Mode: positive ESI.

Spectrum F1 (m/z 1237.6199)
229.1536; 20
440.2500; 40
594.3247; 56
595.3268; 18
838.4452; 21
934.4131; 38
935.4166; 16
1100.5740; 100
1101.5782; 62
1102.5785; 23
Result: No annotation. Eluted at 4.7 min.

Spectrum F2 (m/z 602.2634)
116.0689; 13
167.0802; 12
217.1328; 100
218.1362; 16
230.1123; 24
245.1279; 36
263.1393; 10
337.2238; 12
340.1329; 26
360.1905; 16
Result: Likely formula C29H39N5O7S ([M+H]+, ion C29H40N5O7S+). Confidence 0.94. Eluted at 4.8 min.
Candidates for C29H39N5O7S [M+H]+, with the chance of each: CSCCC(NC(=O)C1CCC(=O)N1)C(=O)N1CCCC1C(=O)NC(Cc1ccccc1)C(=O)N1CCCC1C(=O)O (in silico): 0.22; none of these: 0.78
Assigned peaks: 245.1279: C14H17N2O2+; 230.1123: C9H16N3O4+; 217.1328: C13H17N2O+; 167.0802: C8H11N2O2+

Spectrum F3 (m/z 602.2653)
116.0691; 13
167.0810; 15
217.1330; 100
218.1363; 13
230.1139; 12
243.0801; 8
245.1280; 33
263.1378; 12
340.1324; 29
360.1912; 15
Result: Likely formula C29H39N5O7S ([M+H]+, ion C29H40N5O7S+). Confidence 0.96. Eluted at 4.8 min.
Candidates for C29H39N5O7S [M+H]+, with the chance of each: CSCCC(NC(=O)C1CCC(=O)N1)C(=O)N1CCCC1C(=O)NC(Cc1ccccc1)C(=O)N1CCCC1C(=O)O (in silico): 0.22; none of these: 0.78
Assigned peaks: 263.1378: C14H19N2O3+; 245.1280: C14H17N2O2+; 217.1330: C13H17N2O+; 167.0810: C8H11N2O2+; 116.0691: C5H10NO2+

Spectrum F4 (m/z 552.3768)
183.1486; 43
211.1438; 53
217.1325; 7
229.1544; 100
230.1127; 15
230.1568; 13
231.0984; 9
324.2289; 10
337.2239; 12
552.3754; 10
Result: Likely formula C28H49N5O6 ([M+H]+, ion C28H50N5O6+). Confidence 0.90. Eluted at 4.8 min.
Candidates for C28H49N5O6 [M+H]+, with the chance of each: CC(C)CC(N)C(=O)N1CCCC1C(=O)NC(CC(C)C)C(=O)N1CCCC1C(=O)NC(CC(C)C)C(=O)O: 0.11; CCC(C)C(N)C(=O)N1CCCC1C(=O)NC(C(=O)N1CCCC1C(=O)NC(C(=O)O)C(C)CC)C(C)CC (in silico): 0.04; none of these: 0.85
Assigned peaks: 552.3754: C28H50N5O6+ (precursor); 337.2239: C17H29N4O3+; 324.2289: C17H30N3O3+; 230.1127: C9H16N3O4+; 229.1544: C11H21N2O3+; 217.1325: C13H17N2O+; 211.1438: C11H19N2O2+; 183.1486: C10H19N2O+

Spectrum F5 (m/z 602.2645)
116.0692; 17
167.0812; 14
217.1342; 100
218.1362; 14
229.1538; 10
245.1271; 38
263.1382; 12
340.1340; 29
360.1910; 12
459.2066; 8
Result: Likely formula C29H39N5O7S ([M+H]+, ion C29H40N5O7S+). Confidence 0.96. Eluted at 4.9 min.
Candidates for C29H39N5O7S [M+H]+, with the chance of each: CSCCC(NC(=O)C1CCC(=O)N1)C(=O)N1CCCC1C(=O)NC(Cc1ccccc1)C(=O)N1CCCC1C(=O)O (in silico): 0.22; none of these: 0.78
Assigned peaks: 340.1340: C20H22NO2S+; 263.1382: C14H19N2O3+; 245.1271: C14H17N2O2+; 229.1538: C11H21N2O3+; 167.0812: C8H11N2O2+; 116.0692: C5H10NO2+

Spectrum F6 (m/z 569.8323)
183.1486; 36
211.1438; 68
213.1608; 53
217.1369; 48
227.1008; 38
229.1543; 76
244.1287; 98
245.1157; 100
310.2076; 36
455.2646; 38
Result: Unassigned. Eluted at 5.2 min.

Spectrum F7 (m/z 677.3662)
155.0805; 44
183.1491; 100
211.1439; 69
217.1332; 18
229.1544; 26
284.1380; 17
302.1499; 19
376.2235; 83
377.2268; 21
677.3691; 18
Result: Likely formula C36H48N6O7 ([M+H]+, ion C36H49N6O7+). Class: Polypeptides. Confidence 0.97. Eluted at 5.2 min.
Assigned peaks: 677.3691: C36H49N6O7+ (precursor); 284.1380: C16H18N3O2+; 229.1544: C11H21N2O3+; 217.1332: C13H17N2O+; 211.1439: C11H19N2O2+; 183.1491: C10H19N2O+; 155.0805: C7H11N2O2+

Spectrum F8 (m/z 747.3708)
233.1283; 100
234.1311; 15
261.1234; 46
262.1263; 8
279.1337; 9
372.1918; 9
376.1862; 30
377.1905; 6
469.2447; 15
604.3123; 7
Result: Likely formula C39H50N6O9 ([M+H]+, ion C39H51N6O9+). Class: Polypeptides. Confidence 0.96. Eluted at 5.3 min.
Assigned peaks: 261.1234: C14H17N2O3+; 233.1283: C13H17N2O2+

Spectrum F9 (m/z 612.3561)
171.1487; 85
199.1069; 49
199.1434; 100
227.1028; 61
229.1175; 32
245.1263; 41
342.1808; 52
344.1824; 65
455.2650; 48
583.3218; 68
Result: Unassigned. Eluted at 5.3 min.

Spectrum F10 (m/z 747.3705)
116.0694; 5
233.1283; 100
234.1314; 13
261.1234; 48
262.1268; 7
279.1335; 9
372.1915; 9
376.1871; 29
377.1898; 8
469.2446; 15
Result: Likely formula C39H50N6O9 ([M+H]+, ion C39H51N6O9+). Class: Polypeptides. Confidence 0.96. Eluted at 5.3 min.
Assigned peaks: 261.1234: C14H17N2O3+; 233.1283: C13H17N2O2+; 116.0694: C5H10NO2+

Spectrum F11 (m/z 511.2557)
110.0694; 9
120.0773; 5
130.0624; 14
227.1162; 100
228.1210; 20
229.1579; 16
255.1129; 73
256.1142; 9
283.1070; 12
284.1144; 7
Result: Likely formula C27H34N4O6 ([M+H]+, ion C27H35N4O6+). Confidence 0.92. Eluted at 5.5 min.
Assigned peaks: 283.1070: C16H15N2O3+; 255.1129: C15H15N2O2+; 229.1579: C16H21O+; 227.1162: C14H15N2O+; 110.0694: C5H8N3+

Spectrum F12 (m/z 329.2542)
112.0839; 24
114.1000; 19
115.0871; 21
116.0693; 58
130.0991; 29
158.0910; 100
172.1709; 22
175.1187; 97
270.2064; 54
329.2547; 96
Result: [M+H]+, C16H32N4O3, CCCCCCCCCC(=O)NC(CCCN=C(N)N)C(=O)O, C10:0 N-Acyl Arginine [level 2]. Eluted at 5.5 min.
Assigned peaks: 329.2547: C16H33N4O3+ (precursor); 270.2064: C15H28NO3+ (CH5N3 lost); 175.1187: C6H15N4O2+; 158.0910: C6H12N3O2+; 116.0693: C5H10NO2+; 115.0871: C5H11N2O+

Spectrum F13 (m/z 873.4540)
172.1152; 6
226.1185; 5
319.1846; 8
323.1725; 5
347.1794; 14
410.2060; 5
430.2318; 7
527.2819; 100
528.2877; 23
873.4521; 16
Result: Not annotated. Eluted at 5.7 min.

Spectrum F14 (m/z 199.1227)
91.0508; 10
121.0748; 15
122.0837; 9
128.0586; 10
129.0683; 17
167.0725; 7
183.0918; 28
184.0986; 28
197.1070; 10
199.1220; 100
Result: Likely formula C13H14N2 ([M+H]+, ion C13H15N2+). Confidence 0.92. Eluted at 5.7 min.
Candidates for C13H14N2 [M+H]+, with the chance of each: 3-benzyl-2,5-dimethylpyrazine, Cc1cnc(C)c(Cc2ccccc2)n1: 0.15; 2-benzyl-3,5-dimethylpyrazine, Cc1cnc(Cc2ccccc2)c(C)n1: 0.07; 5-benzyl-2,3-dimethylpyrazine, Cc1ncc(Cc2ccccc2)nc1C: 0.07; none of these: 0.71
Assigned peaks: 199.1220: C13H15N2+ (precursor); 183.0918: C12H11N2+ (CH4 lost); 129.0683: C10H9+ (C3H6N2 lost); 121.0748: C7H9N2+ (C6H6 lost)

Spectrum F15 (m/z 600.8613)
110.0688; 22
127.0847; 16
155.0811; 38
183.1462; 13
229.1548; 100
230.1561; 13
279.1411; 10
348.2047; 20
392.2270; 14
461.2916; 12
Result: Not annotated. Eluted at 5.7 min.

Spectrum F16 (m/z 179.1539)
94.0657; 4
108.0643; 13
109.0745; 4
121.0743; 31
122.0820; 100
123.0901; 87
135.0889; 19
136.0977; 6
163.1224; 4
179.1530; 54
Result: Likely formula C11H18N2 ([M+H]+, ion C11H19N2+). Class: Diazines. Confidence 0.98. Eluted at 6.1 min.
Candidates for C11H18N2 [M+H]+, with the chance of each: Cc1cnc(C)c(CCC(C)C)n1: 0.48; 3,5-dimethyl-2-(3-methylbutyl)pyrazine, Cc1cnc(CCC(C)C)c(C)n1: 0.12; 5-Isopentyl-2,3-dimethylpyrazine, Cc1ncc(CCC(C)C)nc1C: 0.04; none of these: 0.36
Assigned peaks: 179.1530: C11H19N2+ (precursor); 163.1224: C10H15N2+ (CH4 lost); 123.0901: C7H11N2+ (C4H8 lost); 121.0743: C7H9N2+ (C4H10 lost); 109.0745: C6H9N2+ (C5H10 lost); 94.0657: C6H8N+ (C5H11N lost)

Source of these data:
Source: Staphylococcus aureus
Acquired on: impact
Strain: D712
Time: 4.50 h
Method: positive polarity, MS2
Medium: CA-MHB
Project: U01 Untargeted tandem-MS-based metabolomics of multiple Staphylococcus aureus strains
